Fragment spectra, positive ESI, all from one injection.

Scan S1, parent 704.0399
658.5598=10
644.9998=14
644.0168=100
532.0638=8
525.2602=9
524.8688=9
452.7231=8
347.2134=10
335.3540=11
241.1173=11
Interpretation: The ion is best explained as C25H29BrFKNO14+. RT 235 s.
Peak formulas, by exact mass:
- 241.1173 C11H22KO3+
- 524.8688 C13H8BrFKO14+ (C12H21N lost)
- 644.0168 C23H25BrFKNO12+ (C2H4O2 lost)
- 644.9998 C23H24BrFKO13+ (C2H5NO lost)

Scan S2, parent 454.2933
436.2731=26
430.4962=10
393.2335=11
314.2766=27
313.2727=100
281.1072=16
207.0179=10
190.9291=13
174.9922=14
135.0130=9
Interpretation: LPE 16:0, C21H44NO7P, [M+H]+; lysophosphatidylethanolamine by its class-specific fragments. RT 259 s.
Peak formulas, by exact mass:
- 313.2727 C19H37O3+ (C2H8NO4P lost)

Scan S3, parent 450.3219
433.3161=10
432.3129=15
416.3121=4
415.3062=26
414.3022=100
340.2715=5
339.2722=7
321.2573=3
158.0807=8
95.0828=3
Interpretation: C26H43NO5, [M+H]+: Glycoursodeoxycholic acid or an isomer (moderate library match). CC(CCC(=O)NCC(=O)O)C1CCC2C3C(O)CC4CC(O)CCC4(C)C3CCC12C Alternative with the same formula: Glycohyodeoxycholic acid (CC(CCC(=O)NCC(=O)O)C1CCC2C3CC(O)C4CC(O)CCC4(C)C3CCC12C). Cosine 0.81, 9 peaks. RT 224 s.
Peak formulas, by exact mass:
- 158.0807 C7H12NO3+
- 321.2573 C24H33+ (C2H11NO5 lost)
- 339.2722 C24H35O+ (C2H9NO4 lost)
- 414.3022 C26H40NO3+ (2 H2O lost)
- 432.3129 C26H42NO4+ (H2O lost)

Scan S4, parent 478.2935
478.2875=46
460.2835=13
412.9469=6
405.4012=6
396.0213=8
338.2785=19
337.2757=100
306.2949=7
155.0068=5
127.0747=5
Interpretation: [M+H]+ of LPE 18:2, C23H44NO7P (rule-based lipid annotation). RT 252 s.
Peak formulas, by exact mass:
- 127.0747 C7H11O2+
- 337.2757 C21H37O3+ (C2H8NO4P lost)
- 460.2835 C23H43NO6P+ (H2O lost)
- 478.2875 C23H45NO7P+ precursor

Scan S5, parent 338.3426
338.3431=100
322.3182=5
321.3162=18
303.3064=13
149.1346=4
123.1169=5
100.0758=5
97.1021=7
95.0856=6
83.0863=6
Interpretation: Likely formula C22H43NO ([M+H]+, ion C22H44NO+). (p = 0.96). RT 356 s.
Peak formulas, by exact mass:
- 83.0863 C6H11+
- 95.0856 C7H11+
- 97.1021 C7H13+
- 100.0758 C5H10NO+
- 123.1169 C9H15+
- 303.3064 C22H39+ (H2O + NH3 lost)
- 321.3162 C22H41O+ (NH3 lost)
- 338.3431 C22H44NO+ precursor

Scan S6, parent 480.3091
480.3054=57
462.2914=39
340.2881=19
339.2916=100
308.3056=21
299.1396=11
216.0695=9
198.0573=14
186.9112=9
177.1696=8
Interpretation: LPE 18:1, C23H46NO7P, [M+H]+; lysophosphatidylethanolamine by its class-specific fragments. RT 265 s.
Peak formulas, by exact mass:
- 339.2916 C21H39O3+ (C2H8NO4P lost)
- 480.3054 C23H47NO7P+ precursor

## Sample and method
Source: Homo sapiens
Acquired on: maXis
Preparation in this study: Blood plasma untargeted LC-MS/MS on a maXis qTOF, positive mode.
Method: LC-MS/MS positive mode maXis
Material: blood plasma
Clinical group: after antibiotics
Treatment: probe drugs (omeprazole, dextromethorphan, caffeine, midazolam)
Time: 005 min after dosing
Dataset: INN - Drug Metabolism Blood
